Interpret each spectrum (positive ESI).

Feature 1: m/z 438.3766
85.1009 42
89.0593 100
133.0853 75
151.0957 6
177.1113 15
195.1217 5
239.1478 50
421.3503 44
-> Ion C23H52NO6+, likely [M+NH4]+ of C23H48O6; structure open. Likely class: Organooxygen compounds. (p = 0.99). Retention 10.8 min.
Possible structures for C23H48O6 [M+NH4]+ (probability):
  2-[2-[2-[2-(2-tridecoxyethoxy)ethoxy]ethoxy]ethoxy]ethanol, CCCCCCCCCCCCCOCCOCCOCCOCCOCCO: 0.30
  something else: 0.70
Annotated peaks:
  m/z 85.1009 C6H13+
  m/z 151.0957 C6H15O4+
  m/z 195.1217 C8H19O5+
  m/z 239.1478 C10H23O6+
  m/z 421.3503 C23H49O6+ (NH3 lost)

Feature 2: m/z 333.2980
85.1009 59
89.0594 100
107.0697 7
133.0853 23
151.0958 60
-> The ion is C19H41O4+. Likely class: Organooxygen compounds. (p = 1.00). Retention 10.9 min.
Annotated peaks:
  m/z 85.1009 C6H13+
  m/z 107.0697 C4H11O3+
  m/z 151.0958 C6H15O4+

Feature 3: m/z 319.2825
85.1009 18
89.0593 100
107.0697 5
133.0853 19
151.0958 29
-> Putatively Triethylene Glycol Monododecyl Ether (C18H38O4, [M+H]+): C(COCCO)OCCOCCCCCCCCCCCC Chain, branch and double-bond positions are not determined. Retention 10.9 min.
Annotated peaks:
  m/z 85.1009 C6H13+
  m/z 107.0697 C4H11O3+
  m/z 151.0958 C6H15O4+

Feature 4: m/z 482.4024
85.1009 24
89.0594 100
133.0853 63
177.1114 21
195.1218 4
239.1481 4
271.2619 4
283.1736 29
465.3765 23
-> Ion C25H56NO7+, likely [M+NH4]+ of C25H52O7; structure open. (p = 0.99). Retention 10.9 min.
Possible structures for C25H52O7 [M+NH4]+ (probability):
  CCCCCCCCCCCCCOCCOCCOCCOCCOCCOCCO: 0.30
  CC(C)CCCCCCCCCCOCCOCCOCCOCCOCCOCCO: 0.09
  something else: 0.61
Annotated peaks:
  m/z 85.1009 C6H13+
  m/z 195.1218 C8H19O5+
  m/z 239.1481 C10H23O6+
  m/z 283.1736 C12H27O7+
  m/z 465.3765 C25H53O7+ (NH3 lost)

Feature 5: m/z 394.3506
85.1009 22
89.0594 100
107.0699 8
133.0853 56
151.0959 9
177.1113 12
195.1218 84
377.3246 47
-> Ion C21H48NO5+, likely [M+NH4]+ of C21H44O5; structure open. Likely class: Organooxygen compounds. (p = 0.95). Retention 11.0 min.
Possible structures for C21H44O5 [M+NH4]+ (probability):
  2-[2-[2-(2-tridecoxyethoxy)ethoxy]ethoxy]ethanol, CCCCCCCCCCCCCOCCOCCOCCOCCO: 0.13
  2-[2-[2-(2-tridecan-7-yloxyethoxy)ethoxy]ethoxy]ethanol, CCCCCCC(CCCCCC)OCCOCCOCCOCCO: 0.06
  CCCCCCCCCCCC(C)OCCOCCOCCOCCO (in silico): 0.04
  something else: 0.77
Annotated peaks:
  m/z 85.1009 C6H13+
  m/z 107.0699 C4H11O3+
  m/z 151.0959 C6H15O4+
  m/z 195.1218 C8H19O5+
  m/z 377.3246 C21H45O5+ (NH3 lost)

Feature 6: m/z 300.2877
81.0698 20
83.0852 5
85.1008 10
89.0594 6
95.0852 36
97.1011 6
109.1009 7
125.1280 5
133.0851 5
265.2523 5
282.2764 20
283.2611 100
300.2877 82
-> The ion is C18H38NO2+. Likely class: Organonitrogen compounds. Possibly formed in the source. (p = 1.00). Retention 11.0 min.
Annotated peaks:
  m/z 81.0698 C6H9+
  m/z 83.0852 C6H11+
  m/z 85.1008 C6H13+
  m/z 95.0852 C7H11+
  m/z 97.1011 C7H13+
  m/z 109.1009 C8H13+
  m/z 265.2523 C18H33O+ (H2O + NH3 lost)
  m/z 283.2611 C18H35O2+ (NH3 lost)
  m/z 300.2877 C18H38NO2+ precursor

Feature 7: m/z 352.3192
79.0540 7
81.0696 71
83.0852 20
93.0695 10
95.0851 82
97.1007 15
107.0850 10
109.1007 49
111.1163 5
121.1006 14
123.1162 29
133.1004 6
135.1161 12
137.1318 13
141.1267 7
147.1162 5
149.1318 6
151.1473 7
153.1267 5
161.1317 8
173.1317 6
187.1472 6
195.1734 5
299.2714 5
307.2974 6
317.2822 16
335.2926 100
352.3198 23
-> The ion is C22H42NO2+. (p = 1.00). Retention 11.0 min.
Annotated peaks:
  m/z 79.0540 C6H7+
  m/z 81.0696 C6H9+
  m/z 83.0852 C6H11+
  m/z 93.0695 C7H9+
  m/z 95.0851 C7H11+
  m/z 97.1007 C7H13+
  m/z 107.0850 C8H11+
  m/z 109.1007 C8H13+
  m/z 111.1163 C8H15+
  m/z 121.1006 C9H13+
  m/z 123.1162 C9H15+
  m/z 133.1004 C10H13+
  m/z 135.1161 C10H15+
  m/z 137.1318 C10H17+
  m/z 141.1267 C9H17O+
  m/z 147.1162 C11H15+
  m/z 149.1318 C11H17+
  m/z 151.1473 C11H19+
  m/z 153.1267 C10H17O+
  m/z 161.1317 C12H17+
  m/z 173.1317 C13H17+
  m/z 187.1472 C14H19+
  m/z 195.1734 C13H23O+
  m/z 299.2714 C22H35+ (2 H2O + NH3 lost)
  m/z 307.2974 C21H39O+ (CH3NO lost)
  m/z 317.2822 C22H37O+ (H2O + NH3 lost)
  m/z 335.2926 C22H39O2+ (NH3 lost)
  m/z 352.3198 C22H42NO2+ precursor

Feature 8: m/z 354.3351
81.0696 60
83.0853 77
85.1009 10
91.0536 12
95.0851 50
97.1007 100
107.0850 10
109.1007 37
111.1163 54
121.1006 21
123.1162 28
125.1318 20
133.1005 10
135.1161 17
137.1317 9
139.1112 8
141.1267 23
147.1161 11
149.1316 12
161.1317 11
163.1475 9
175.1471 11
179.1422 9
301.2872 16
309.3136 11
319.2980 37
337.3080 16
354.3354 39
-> The ion is C22H44NO2+. (p = 0.96). Retention 11.2 min.
Annotated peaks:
  m/z 81.0696 C6H9+
  m/z 83.0853 C6H11+
  m/z 85.1009 C6H13+
  m/z 91.0536 C7H7+
  m/z 95.0851 C7H11+
  m/z 97.1007 C7H13+
  m/z 107.0850 C8H11+
  m/z 109.1007 C8H13+
  m/z 111.1163 C8H15+
  m/z 121.1006 C9H13+
  m/z 123.1162 C9H15+
  m/z 125.1318 C9H17+
  m/z 133.1005 C10H13+
  m/z 135.1161 C10H15+
  m/z 137.1317 C10H17+
  m/z 139.1112 C9H15O+
  m/z 141.1267 C9H17O+
  m/z 147.1161 C11H15+
  m/z 149.1316 C11H17+
  m/z 161.1317 C12H17+
  m/z 163.1475 C12H19+
  m/z 175.1471 C13H19+
  m/z 179.1422 C12H19O+
  m/z 301.2872 C22H37+ (2 H2O + NH3 lost)
  m/z 309.3136 C21H41O+ (CH3NO lost)
  m/z 319.2980 C22H39O+ (H2O + NH3 lost)
  m/z 337.3080 C22H41O2+ (NH3 lost)
  m/z 354.3354 C22H44NO2+ precursor

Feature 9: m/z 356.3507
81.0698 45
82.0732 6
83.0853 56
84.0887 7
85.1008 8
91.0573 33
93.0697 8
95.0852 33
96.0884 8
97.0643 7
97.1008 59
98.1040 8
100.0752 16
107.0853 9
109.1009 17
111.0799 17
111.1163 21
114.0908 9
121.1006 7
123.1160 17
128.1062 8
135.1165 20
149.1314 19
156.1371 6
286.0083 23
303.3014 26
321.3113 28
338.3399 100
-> Ion C22H46NO2+, likely [M+H]+ of C22H45NO2; structure open. Likely class: Fatty Acyls. (p = 0.87). Retention 11.2 min.
Annotated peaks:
  m/z 81.0698 C6H9+
  m/z 83.0853 C6H11+
  m/z 85.1008 C6H13+
  m/z 93.0697 C7H9+
  m/z 95.0852 C7H11+
  m/z 97.0643 C6H9O+
  m/z 97.1008 C7H13+
  m/z 100.0752 C5H10NO+
  m/z 107.0853 C8H11+
  m/z 109.1009 C8H13+
  m/z 111.0799 C7H11O+
  m/z 111.1163 C8H15+
  m/z 114.0908 C6H12NO+
  m/z 121.1006 C9H13+
  m/z 123.1160 C9H15+
  m/z 128.1062 C7H14NO+
  m/z 135.1165 C10H15+
  m/z 149.1314 C11H17+
  m/z 156.1371 C9H18NO+
  m/z 338.3399 C22H44NO+ (H2O lost)

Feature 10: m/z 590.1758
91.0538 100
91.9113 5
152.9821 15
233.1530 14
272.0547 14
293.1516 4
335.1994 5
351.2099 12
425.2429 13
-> No annotation. Retention 11.2 min.

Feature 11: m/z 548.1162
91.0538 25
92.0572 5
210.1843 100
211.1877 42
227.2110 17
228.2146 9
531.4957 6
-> Unknown. Retention 11.2 min.

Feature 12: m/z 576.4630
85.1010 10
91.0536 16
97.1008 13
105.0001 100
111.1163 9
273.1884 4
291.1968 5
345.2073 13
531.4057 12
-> Ion C32H66NO5S+, likely [M+NH4]+ of C32H62O5S; structure open. Likely class: Carboxylic acids and derivatives. (p = 0.93). Retention 11.3 min.
Annotated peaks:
  m/z 85.1010 C6H13+
  m/z 91.0536 C7H7+
  m/z 97.1008 C7H13+
  m/z 105.0001 C3H5O2S+
  m/z 111.1163 C8H15+
  m/z 531.4057 C30H59O5S+ (C2H7N lost)

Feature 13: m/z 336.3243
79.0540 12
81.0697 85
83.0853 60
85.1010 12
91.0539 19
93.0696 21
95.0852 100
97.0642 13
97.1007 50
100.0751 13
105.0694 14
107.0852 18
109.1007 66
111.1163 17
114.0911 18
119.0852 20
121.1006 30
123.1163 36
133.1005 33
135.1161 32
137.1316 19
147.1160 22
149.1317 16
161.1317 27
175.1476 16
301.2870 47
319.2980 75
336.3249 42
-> Ion C22H42NO+, likely [M+H]+ of C22H41NO; structure open. (p = 0.95). Retention 11.3 min.
Annotated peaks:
  m/z 79.0540 C6H7+
  m/z 81.0697 C6H9+
  m/z 83.0853 C6H11+
  m/z 85.1010 C6H13+
  m/z 91.0539 C7H7+
  m/z 93.0696 C7H9+
  m/z 95.0852 C7H11+
  m/z 97.0642 C6H9O+
  m/z 97.1007 C7H13+
  m/z 100.0751 C5H10NO+
  m/z 105.0694 C8H9+
  m/z 107.0852 C8H11+
  m/z 109.1007 C8H13+
  m/z 111.1163 C8H15+
  m/z 114.0911 C6H12NO+
  m/z 119.0852 C9H11+
  m/z 121.1006 C9H13+
  m/z 123.1163 C9H15+
  m/z 133.1005 C10H13+
  m/z 135.1161 C10H15+
  m/z 137.1316 C10H17+
  m/z 147.1160 C11H15+
  m/z 149.1317 C11H17+
  m/z 161.1317 C12H17+
  m/z 175.1476 C13H19+
  m/z 301.2870 C22H37+ (H2O + NH3 lost)
  m/z 319.2980 C22H39O+ (NH3 lost)
  m/z 336.3249 C22H42NO+ precursor

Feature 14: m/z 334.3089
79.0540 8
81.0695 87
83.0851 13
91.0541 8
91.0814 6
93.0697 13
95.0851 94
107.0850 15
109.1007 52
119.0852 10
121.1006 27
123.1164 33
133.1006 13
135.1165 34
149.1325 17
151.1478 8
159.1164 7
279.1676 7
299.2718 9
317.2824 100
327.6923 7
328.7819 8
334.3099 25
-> The ion is C22H40NO+. (p = 1.00). Retention 11.4 min.
Annotated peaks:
  m/z 79.0540 C6H7+
  m/z 81.0695 C6H9+
  m/z 83.0851 C6H11+
  m/z 91.0541 C7H7+
  m/z 93.0697 C7H9+
  m/z 95.0851 C7H11+
  m/z 107.0850 C8H11+
  m/z 109.1007 C8H13+
  m/z 119.0852 C9H11+
  m/z 121.1006 C9H13+
  m/z 123.1164 C9H15+
  m/z 133.1006 C10H13+
  m/z 135.1165 C10H15+
  m/z 149.1325 C11H17+
  m/z 151.1478 C11H19+
  m/z 159.1164 C12H15+
  m/z 299.2718 C22H35+ (H2O + NH3 lost)
  m/z 317.2824 C22H37O+ (NH3 lost)
  m/z 334.3099 C22H40NO+ precursor

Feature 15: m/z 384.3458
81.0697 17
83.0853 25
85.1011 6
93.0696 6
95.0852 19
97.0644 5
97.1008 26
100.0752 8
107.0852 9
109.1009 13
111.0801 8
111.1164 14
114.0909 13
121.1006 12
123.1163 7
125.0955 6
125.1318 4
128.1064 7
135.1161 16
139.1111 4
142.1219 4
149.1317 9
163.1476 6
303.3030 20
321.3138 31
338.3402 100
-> Ion C23H46NO3+, likely [M+H]+ of C23H45NO3; structure open. (p = 0.98). Retention 11.5 min.
Possible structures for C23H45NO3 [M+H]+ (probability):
  23-amino-23-oxotricosanoic acid, NC(=O)CCCCCCCCCCCCCCCCCCCCCC(=O)O: 0.14
  something else: 0.86
Annotated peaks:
  m/z 81.0697 C6H9+
  m/z 83.0853 C6H11+
  m/z 85.1011 C6H13+
  m/z 93.0696 C7H9+
  m/z 95.0852 C7H11+
  m/z 97.0644 C6H9O+
  m/z 97.1008 C7H13+
  m/z 100.0752 C5H10NO+
  m/z 107.0852 C8H11+
  m/z 109.1009 C8H13+
  m/z 111.0801 C7H11O+
  m/z 111.1164 C8H15+
  m/z 114.0909 C6H12NO+
  m/z 121.1006 C9H13+
  m/z 123.1163 C9H15+
  m/z 125.0955 C8H13O+
  m/z 125.1318 C9H17+
  m/z 128.1064 C7H14NO+
  m/z 135.1161 C10H15+
  m/z 139.1111 C9H15O+
  m/z 142.1219 C8H16NO+
  m/z 149.1317 C11H17+
  m/z 163.1476 C12H19+
  m/z 303.3030 C22H39+ (CH7NO3 lost)
  m/z 321.3138 C22H41O+ (CH5NO2 lost)
  m/z 338.3402 C22H44NO+ (CH2O2 lost)

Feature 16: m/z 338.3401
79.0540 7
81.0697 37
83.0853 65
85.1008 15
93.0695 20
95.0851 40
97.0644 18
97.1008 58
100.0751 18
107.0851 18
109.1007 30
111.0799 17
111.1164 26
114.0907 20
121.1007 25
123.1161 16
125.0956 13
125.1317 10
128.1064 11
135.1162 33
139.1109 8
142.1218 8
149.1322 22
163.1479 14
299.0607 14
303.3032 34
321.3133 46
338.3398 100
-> The ion is C22H44NO+. Likely class: Fatty Acyls. (p = 1.00). Retention 11.5 min.
Annotated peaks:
  m/z 79.0540 C6H7+
  m/z 81.0697 C6H9+
  m/z 83.0853 C6H11+
  m/z 85.1008 C6H13+
  m/z 93.0695 C7H9+
  m/z 95.0851 C7H11+
  m/z 97.0644 C6H9O+
  m/z 97.1008 C7H13+
  m/z 100.0751 C5H10NO+
  m/z 107.0851 C8H11+
  m/z 109.1007 C8H13+
  m/z 111.0799 C7H11O+
  m/z 111.1164 C8H15+
  m/z 114.0907 C6H12NO+
  m/z 121.1007 C9H13+
  m/z 123.1161 C9H15+
  m/z 125.0956 C8H13O+
  m/z 125.1317 C9H17+
  m/z 128.1064 C7H14NO+
  m/z 135.1162 C10H15+
  m/z 139.1109 C9H15O+
  m/z 142.1218 C8H16NO+
  m/z 149.1322 C11H17+
  m/z 163.1479 C12H19+
  m/z 303.3032 C22H39+ (H2O + NH3 lost)
  m/z 321.3133 C22H41O+ (NH3 lost)
  m/z 338.3398 C22H44NO+ precursor

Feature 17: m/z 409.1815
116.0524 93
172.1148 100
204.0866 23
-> Not annotated. Retention 11.5 min.

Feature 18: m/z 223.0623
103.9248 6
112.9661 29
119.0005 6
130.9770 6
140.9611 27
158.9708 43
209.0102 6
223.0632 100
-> Unknown. Retention 11.5 min.

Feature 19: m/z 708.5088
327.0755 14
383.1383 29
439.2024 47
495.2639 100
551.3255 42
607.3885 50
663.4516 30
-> No confident match or formula. Retention 11.5 min.

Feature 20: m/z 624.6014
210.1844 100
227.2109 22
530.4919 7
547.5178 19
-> No confident match or formula. Retention 11.8 min.

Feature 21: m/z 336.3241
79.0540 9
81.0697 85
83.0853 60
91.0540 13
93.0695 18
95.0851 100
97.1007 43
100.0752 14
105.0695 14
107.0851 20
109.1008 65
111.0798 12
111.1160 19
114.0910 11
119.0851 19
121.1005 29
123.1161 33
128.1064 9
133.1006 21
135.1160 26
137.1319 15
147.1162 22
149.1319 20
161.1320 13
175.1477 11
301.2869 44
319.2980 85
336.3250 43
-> The ion is C22H42NO+. (p = 0.99). Retention 11.8 min.
Annotated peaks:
  m/z 79.0540 C6H7+
  m/z 81.0697 C6H9+
  m/z 83.0853 C6H11+
  m/z 91.0540 C7H7+
  m/z 93.0695 C7H9+
  m/z 95.0851 C7H11+
  m/z 97.1007 C7H13+
  m/z 100.0752 C5H10NO+
  m/z 105.0695 C8H9+
  m/z 107.0851 C8H11+
  m/z 109.1008 C8H13+
  m/z 111.0798 C7H11O+
  m/z 111.1160 C8H15+
  m/z 114.0910 C6H12NO+
  m/z 119.0851 C9H11+
  m/z 121.1005 C9H13+
  m/z 123.1161 C9H15+
  m/z 128.1064 C7H14NO+
  m/z 133.1006 C10H13+
  m/z 135.1160 C10H15+
  m/z 137.1319 C10H17+
  m/z 147.1162 C11H15+
  m/z 149.1319 C11H17+
  m/z 161.1320 C12H17+
  m/z 175.1477 C13H19+
  m/z 301.2869 C22H37+ (H2O + NH3 lost)
  m/z 319.2980 C22H39O+ (NH3 lost)
  m/z 336.3250 C22H42NO+ precursor

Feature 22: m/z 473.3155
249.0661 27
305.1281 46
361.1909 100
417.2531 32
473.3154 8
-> Ion C29H46O3P+, likely [M+H]+ of C29H45O3P; structure open. Likely class: Benzene and substituted derivatives. (p = 0.93). Retention 11.9 min.
Possible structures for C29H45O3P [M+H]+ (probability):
  CC(C)(C)c1ccc(OP(C)(=O)Oc2ccc(C(C)(C)C)cc2C(C)(C)C)c(C(C)(C)C)c1: 0.25
  bis(2,4-ditert-butylphenyl) methyl phosphite, COP(Oc1ccc(C(C)(C)C)cc1C(C)(C)C)Oc1ccc(C(C)(C)C)cc1C(C)(C)C: 0.14
  Cc1cc(C(C)(C)C)c(OP(O)Oc2ccc(C(C)(C)C)cc2C(C)(C)C)c(C(C)(C)C)c1: 0.11
  something else: 0.50
Annotated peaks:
  m/z 249.0661 C13H14O3P+
  m/z 305.1281 C17H22O3P+
  m/z 361.1909 C21H30O3P+
  m/z 417.2531 C25H38O3P+ (C4H8 lost)
  m/z 473.3154 C29H46O3P+ precursor

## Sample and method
Source given for the study: environmental samples
Acquired on: Q Exactive
This injection: setting: Amazon rain-forest soil; extract: solid phase extraction (PPL), methanol; method: C18 reverse phase, positive mode, Q Exactive; material: soil dissolved organic matter
Data set: Soil DOM
Tags: DOM, Dissolved Organic Matter, Environmnetal Metabolomics, Soil
Repository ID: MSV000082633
